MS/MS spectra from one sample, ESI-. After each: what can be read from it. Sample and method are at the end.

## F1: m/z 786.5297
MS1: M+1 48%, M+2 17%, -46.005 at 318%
[[78.9587, 259] <O3P->, [96.9699, 46] <H2O4P->, [152.9962, 442] <C3H6O5P->, [279.2336, 334] <C18H31O2->, [283.2648, 1000] <C18H35O2->, [284.2690, 59], [300.9636, 26], [415.2263, 22], [419.2574, 129] <C21H40O6P->, [437.2680, 70] <C21H42O7P->, [699.4971, 180] <C39H72O8P- (loss of C3H5NO2)>, [786.5312, 382] <precursor>]
-> Lipid: PS 18:0_18:2 (C42H78NO10P, [M-H]-). tR 517 s. CE 28.

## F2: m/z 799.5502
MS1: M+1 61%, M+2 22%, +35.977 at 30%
[[78.9588, 53] <O3P->, [152.9962, 110] <C3H6O5P->, [171.0070, 37], [279.2337, 45] <C18H31O2->, [283.2649, 477] <C18H35O2->, [284.2690, 27], [300.9793, 31], [305.2496, 1000] <C20H33O2->, [306.2524, 75], [799.5518, 583] <precursor>]
-> Level 3: PG 18:0_20:3 | C44H81O10P | [M-H]-. tR 517 s. CE 28.

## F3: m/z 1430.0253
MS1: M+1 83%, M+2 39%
[[140.0121, 38], [196.0383, 26], [255.2332, 367] <C16H31O2->, [279.2333, 1000] <C18H31O2->, [280.2366, 50], [452.2783, 31], [714.5087, 822], [715.5110, 90]]
-> Composition C78H147N2O16P2-; not identified further. Class: Glycerophospholipids. Another ion of the same compound would help confirm this. (p = 0.97). tR 517 s. CE 28.

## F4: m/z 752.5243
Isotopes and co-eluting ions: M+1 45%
[[59.0140, 33], [78.9586, 77] <O3P->, [140.0121, 85] <C2H7NO4P->, [196.0387, 67] <C5H11NO5P->, [259.2427, 112] <C19H31->, [269.2489, 733] <C17H33O2->, [270.2520, 65], [300.9503, 55], [303.2338, 1000] <C20H31O2->, [304.2375, 68], [466.2980, 39], [752.5253, 615] <precursor>]
-> PE 17:0_20:4, C42H76NO8P, [M-H]-; phosphatidylethanolamine by its class-specific fragments. Double-bond positions are not determined. tR 518 s. CE 28.

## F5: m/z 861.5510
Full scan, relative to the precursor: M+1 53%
[[78.9587, 182] <O3P->, [83.9735, 15], [96.9700, 46] <H2O4P->, [120.9194, 17], [152.9961, 173] <C3H6O5P->, [223.0009, 108] <C6H8O7P->, [241.0123, 444] <C6H10O8P->, [241.0402, 28], [255.2345, 28], [259.0224, 43] <C6H12O9P->, [279.2334, 637] <C18H31O2->, [280.2357, 36], [283.2650, 653] <C18H35O2->, [284.2681, 45], [297.0375, 44] <C9H14O9P->, [300.9432, 27], [300.9799, 30], [315.0475, 20], [415.2220, 18], [419.2587, 100], [581.3142, 81], [861.5520, 1000] <precursor>]
-> [M-H]- of PI 18:0_18:2, C45H83O13P (rule-based lipid annotation). tR 518 s. CE 28.

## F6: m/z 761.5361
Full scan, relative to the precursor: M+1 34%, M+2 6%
[[78.9587, 310] <O3P->, [152.9962, 215] <C3H6O5P->, [168.0434, 230] <C8H8O4-•>, [171.0067, 60] <C3H8O6P->, [212.8450, 25], [253.2186, 55] <C16H29O2->, [255.2334, 557] <C16H31O2->, [256.2373, 35], [267.2331, 26], [269.2488, 266] <C17H33O2->, [281.2492, 710] <C18H33O2->, [282.2525, 51], [283.2389, 23], [283.2649, 48] <C18H35O2->, [284.2684, 45], [295.2652, 1000] <C19H35O2->, [296.2686, 63], [327.2336, 108] <C22H31O2->, [674.4848, 32], [701.5602, 301], [702.5582, 63], [761.5343, 687] <precursor>]
-> PG 35:1, C41H79O10P, [M-H]-; phosphatidylglycerol (or its isomer BMP) by its class-specific fragments. tR 518 s. CE 28.

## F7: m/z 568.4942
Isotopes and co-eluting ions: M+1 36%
[[58.0554, 26], [151.9646, 31], [223.2071, 120] <C15H27O->, [237.2227, 83] <C16H29O->, [249.2223, 62] <C17H29O->, [254.2495, 82] <C16H32NO->, [255.2350, 62], [280.2650, 355] <C18H34NO->, [296.2595, 59] <C18H34NO2->, [297.1678, 39], [298.7802, 31], [300.9573, 130], [344.1683, 28], [348.9682, 33], [474.4654, 45], [492.4799, 80] <C32H62NO2- (loss of C2H4O3)>, [492.8982, 31], [522.4903, 1000] <C33H64NO3- (loss of CH2O2)>, [522.5643, 31], [523.4935, 97], [557.3114, 31], [568.4921, 100] <precursor>]
-> Composition C34H66NO5-; not identified further. Class: Sphingolipids. (p = 1.00). tR 518 s. CE 28.

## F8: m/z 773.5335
[[59.0140, 64] <C2H3O2->, [78.9587, 210] <O3P->, [140.0117, 152] <C6H4O4-•>, [152.9961, 141] <C3H6O5P->, [196.0376, 119] <C9H8O5-•>, [269.2482, 38], [271.1511, 39], [279.2335, 968] <C18H31O2->, [280.2351, 59], [281.2482, 41] <C18H33O2->, [283.2670, 357], [285.2590, 68] <C21H33->, [300.9761, 166], [307.2657, 66] <C20H35O2->, [327.2329, 199] <C22H31O2->, [329.2495, 1000] <C22H33O2->, [331.2651, 148] <C22H35O2->, [444.2888, 90], [462.2974, 182], [564.6790, 53], [746.6756, 40], [773.5355, 715] <precursor>]
-> Ion C42H78O10P-, likely [M-H]- of C42H79O10P; structure open. (p = 0.99). tR 519 s. CE 28.

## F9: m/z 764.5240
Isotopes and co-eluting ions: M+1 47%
[[59.0141, 88] <C2H3O2->, [78.9588, 158] <O3P->, [140.0121, 238] <C2H7NO4P->, [196.0385, 170] <C5H11NO5P->, [255.2333, 126] <C16H31O2->, [256.2361, 65], [257.2273, 219] <C19H29->, [258.2310, 117], [279.2330, 70] <C18H31O2->, [281.2491, 518] <C18H33O2->, [283.2648, 820] <C18H35O2->, [284.2684, 572], [300.9830, 62], [301.2183, 687] <C20H29O2->, [302.2215, 459], [303.2326, 102] <C20H31O2->, [304.2369, 49], [305.2495, 1000] <C20H33O2->, [329.2496, 81] <C22H33O2->, [330.2531, 96], [481.3140, 57], [764.5217, 108] <precursor>]
-> [M-H]- of PE 18:0_20:5, C43H76NO8P (rule-based lipid annotation). tR 519 s. CE 28.

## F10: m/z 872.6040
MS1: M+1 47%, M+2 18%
[[61.9882, 100], [68.9950, 30], [78.9589, 45], [112.9859, 130], [217.2529, 34], [224.0692, 35], [255.2329, 335] <C16H31O2->, [256.2353, 22], [283.2636, 54] <C18H35O2->, [300.9723, 27], [303.2332, 33], [304.2385, 24], [320.9074, 20], [321.2435, 111], [329.2505, 21], [349.2756, 1000] <C22H37O3->, [350.2784, 89], [812.5832, 542] <C45H83NO9P- (loss of C2H4O2)>, [813.5883, 97], [872.5950, 141] <precursor>]
-> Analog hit: PC 35:2 | [M+HCOO]- | delta +56.0262 | +C3H4O. Formula C46H86NO9P, [M+HCOO]-. The scaffold is a hypothesis. tR 520 s. CE 28.

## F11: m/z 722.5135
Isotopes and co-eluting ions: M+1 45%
[[59.0142, 40] <C2H3O2->, [78.9587, 84] <O3P->, [140.0121, 68] <C2H7NO4P->, [196.0382, 61] <C5H11NO5P->, [205.1967, 28], [239.2391, 39], [259.2433, 101] <C19H31->, [303.2339, 1000] <C20H31O2->, [304.2372, 66], [418.2729, 58] <C21H41NO5P->, [436.2835, 149] <C21H43NO6P->, [722.5144, 601] <precursor>]
-> Composition C41H73NO7P-; not identified further. Class: Glycerophospholipids. (p = 1.00). tR 520 s. CE 28.

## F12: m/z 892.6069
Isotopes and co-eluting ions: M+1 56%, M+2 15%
[[83.0247, 65], [189.9893, 49], [224.0701, 68] <C7H15NO5P->, [283.2437, 132] <C21H31->, [297.2804, 667] <C19H37O2->, [298.2830, 75], [299.9502, 52], [300.9388, 81], [300.9805, 250], [325.1269, 44], [327.2334, 347] <C22H31O2->, [522.3570, 72] <C26H53NO7P->, [832.5867, 1000] <C48H83NO8P- (loss of C2H4O2)>, [833.5866, 183], [892.6030, 145] <precursor>]
-> Head-group and chain ions give phosphatidylcholine: PC 19:0_22:6, C49H86NO8P, [M+HCOO]-. tR 521 s. CE 28.

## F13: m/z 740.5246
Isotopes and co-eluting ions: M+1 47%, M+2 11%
[[78.9584, 48] <O3P->, [140.0118, 69] <C2H7NO4P->, [196.0376, 60] <C5H11NO5P->, [255.2334, 439] <C16H31O2->, [256.2358, 23], [277.2175, 214] <C18H29O2->, [279.2331, 235] <C18H31O2->, [281.2491, 112] <C18H33O2->, [283.2648, 93] <C18H35O2->, [300.9469, 33], [305.2495, 1000] <C20H33O2->, [305.2905, 26], [306.2549, 73], [452.2797, 24], [740.5250, 579] <precursor>]
-> PE 16:0_20:3, C41H76NO8P, [M-H]-; phosphatidylethanolamine by its class-specific fragments. tR 521 s. CE 28.

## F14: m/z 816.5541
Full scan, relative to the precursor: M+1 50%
[[59.0140, 44] <C2H3O2->, [78.9586, 89] <O3P->, [140.0121, 116] <C2H7NO4P->, [196.0386, 83] <C5H11NO5P->, [229.1959, 33], [269.2482, 53] <C17H33O2->, [279.2326, 132] <C18H31O2->, [283.2433, 236] <C21H31->, [300.9715, 51], [309.2809, 1000] <C20H37O2->, [310.2827, 53], [327.2337, 512] <C22H31O2->, [328.2349, 27], [506.3272, 48], [756.5521, 59], [816.5576, 815] <precursor>]
-> [M-H]- of PE 20:1_22:6, C47H80NO8P (rule-based lipid annotation). tR 522 s. CE 28.

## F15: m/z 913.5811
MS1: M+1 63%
[[71.0506, 14], [78.9587, 178] <O3P->, [96.9696, 43] <H2O4P->, [152.9961, 145] <C3H6O5P->, [223.0011, 60] <C6H8O7P->, [240.9862, 22], [241.0122, 366] <C6H10O8P->, [259.0231, 22], [283.2649, 572] <C18H35O2->, [284.2687, 32], [297.0398, 36], [300.9551, 52], [301.1997, 15], [315.0485, 18], [331.2650, 393] <C22H35O2->, [332.2684, 31], [419.2587, 75], [581.3114, 60] <C27H50O11P->, [913.5829, 1000] <precursor>]
-> Lipid: PI 18:0_22:4 (C49H87O13P, [M-H]-). tR 522 s. CE 28.

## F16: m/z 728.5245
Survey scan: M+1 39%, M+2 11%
[[83.9673, 37], [122.0964, 32], [140.0122, 47] <C2H7NO4P->, [147.1918, 32], [196.0372, 39], [217.2528, 46], [267.2331, 262] <C17H31O2->, [269.2489, 332] <C17H33O2->, [279.1999, 61], [279.2333, 1000] <C18H31O2->, [279.2677, 59], [280.2361, 68], [281.2491, 222] <C18H33O2->, [282.2532, 39], [441.4025, 36], [450.1272, 38], [569.8956, 34], [705.9671, 38], [728.5274, 460] <precursor>]
-> PE 35:2, C40H76NO8P, [M-H]-; phosphatidylethanolamine by its class-specific fragments. tR 522 s. CE 28.

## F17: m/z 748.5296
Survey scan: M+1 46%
[[59.0139, 35], [78.9589, 202] <O3P->, [140.0122, 67] <C2H7NO4P->, [170.8654, 46], [196.0371, 93], [224.0851, 43], [259.2431, 109] <C19H31->, [285.2599, 61] <C21H33->, [300.9398, 76], [300.9793, 108], [303.2339, 976] <C20H31O2->, [329.2490, 456] <C22H33O2->, [436.2845, 92] <C21H43NO6P->, [444.2852, 50], [462.2988, 95] <C23H45NO6P->, [665.0535, 43], [748.5299, 1000] <precursor>]
-> Ion C43H75NO7P-, likely [M-H]- of C43H76NO7P; structure open. Class: Glycerophospholipids. (p = 0.97). tR 524 s. CE 28.

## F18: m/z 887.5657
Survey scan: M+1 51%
[[78.9587, 177] <O3P->, [96.9699, 43] <H2O4P->, [152.9961, 164] <C3H6O5P->, [223.0017, 82] <C6H8O7P->, [241.0122, 372] <C6H10O8P->, [259.0235, 29] <C6H12O9P->, [261.2592, 16], [283.2648, 579] <C18H35O2->, [284.2676, 36], [297.0389, 42] <C9H14O9P->, [300.9709, 42], [305.2495, 531] <C20H33O2->, [306.2528, 31], [315.0495, 21], [419.2570, 80] <C21H40O6P->, [581.3098, 69] <C27H50O11P->, [599.3210, 22], [887.5672, 1000] <precursor>]
-> [M-H]- of PI 18:0_20:3, C47H85O13P (rule-based lipid annotation). Chain lengths come from the fragments; sn-positions and double-bond positions are open. tR 524 s. CE 28.

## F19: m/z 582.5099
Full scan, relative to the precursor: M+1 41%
[[99.9698, 57], [237.2232, 237] <C16H29O->, [254.2481, 85], [263.2374, 79] <C18H31O->, [280.2646, 405] <C18H34NO->, [292.7896, 54], [300.9587, 185], [309.0960, 59], [506.4907, 72], [536.5062, 1000] <C34H66NO3- (loss of CH2O2)>, [537.5108, 122], [582.5106, 117] <precursor>]
-> Composition C35H68NO5-; not identified further. Class: Sphingolipids. (p = 1.00). tR 525 s. CE 28.

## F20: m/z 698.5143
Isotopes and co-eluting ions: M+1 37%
[[78.9588, 43] <O3P->, [140.0128, 32], [279.2334, 1000] <C18H31O2->, [280.2355, 58], [283.2650, 27], [300.9532, 43], [418.2717, 29], [436.2862, 58], [698.5145, 292] <precursor>]
-> Ion C39H73NO7P-, likely [M-H]- of C39H74NO7P; structure open. Class: Glycerophospholipids. (p = 0.99). tR 525 s. CE 28.

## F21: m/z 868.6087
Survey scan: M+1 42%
[[78.9588, 71] <O3P->, [83.0248, 60], [110.1509, 40], [168.0429, 84] <C4H11NO4P->, [217.2333, 52], [217.2532, 76], [224.0688, 68] <C7H15NO5P->, [259.2433, 84] <C19H31->, [297.2805, 607] <C19H37O2->, [298.2820, 49], [300.9789, 48], [303.1958, 84] <C19H27O3->, [303.2336, 901] <C20H31O2->, [328.9958, 43], [331.2634, 57] <C22H35O2->, [388.9008, 51], [647.1853, 44], [768.2591, 48], [808.5869, 1000] <C46H83NO8P- (loss of C2H4O2)>, [809.5997, 253], [868.6080, 153] <precursor>]
-> Level 3: PC 19:0_20:4 | C47H86NO8P | [M+HCOO]-. tR 526 s. CE 28.

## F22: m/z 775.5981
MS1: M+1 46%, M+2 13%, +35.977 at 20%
[[78.9587, 714] <O3P->, [152.9966, 31], [168.0435, 805] <C4H11NO4P->, [255.2336, 33], [281.2494, 243] <C18H33O2->, [282.2529, 22], [283.2651, 90] <C18H35O2->, [300.9706, 32], [309.2809, 81] <C20H37O2->, [715.5774, 1000] <C40H80N2O6P- (loss of C2H4O2)>, [716.5814, 171]]
-> sphingomyelin; SM 36:1;O2; C41H83N2O6P; [M+HCOO]-. tR 526 s. CE 28.

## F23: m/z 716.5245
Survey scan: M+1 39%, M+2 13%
[[78.9587, 73] <O3P->, [140.0120, 41] <C2H7NO4P->, [168.0433, 42] <C4H11NO4P->, [196.0387, 24], [255.2334, 427] <C16H31O2->, [256.2368, 27], [281.2491, 1000] <C18H33O2->, [282.2524, 61], [300.9531, 20], [716.5214, 325] <precursor>]
-> Head-group and chain ions give phosphatidylethanolamine: PE 16:0_18:1, C39H76NO8P, [M-H]-. tR 528 s. CE 28.

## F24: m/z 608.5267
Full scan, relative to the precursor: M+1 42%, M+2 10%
[[60.0555, 58], [235.2064, 86] <C16H27O->, [265.2553, 62], [300.9368, 118], [300.9781, 286], [308.2968, 259] <C20H38NO->, [428.9072, 46], [562.5197, 1000] <C36H68NO3- (loss of CH2O2)>, [563.5270, 82]]
-> Composition C37H70NO5-; not identified further. (p = 1.00). tR 528 s. CE 28.

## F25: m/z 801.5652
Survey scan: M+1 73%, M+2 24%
[[78.9587, 388] <O3P->, [152.9966, 151] <C3H6O5P->, [168.0435, 352] <C8H8O4-•>, [171.0064, 32], [255.2313, 39], [279.2336, 428] <C18H31O2->, [283.2649, 400] <C18H35O2->, [284.2710, 32], [300.9795, 110], [307.2650, 1000] <C20H35O2->, [308.2677, 80], [311.2957, 93] <C20H39O2->, [511.3041, 43] <C24H48O9P->, [572.1404, 26], [647.4020, 35], [741.5941, 464], [741.7411, 43], [742.5764, 87], [801.5674, 541] <precursor>]
-> Head-group and chain ions give phosphatidylglycerol (or its isomer BMP): PG 18:0_20:2, C44H83O10P, [M-H]-. tR 529 s. CE 28.

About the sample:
Sample origin: Mus musculus
Acquired on: Thermo Q Exactive HF hybrid Orbitrap
Medium: standard chow diet
Material: liver
Title: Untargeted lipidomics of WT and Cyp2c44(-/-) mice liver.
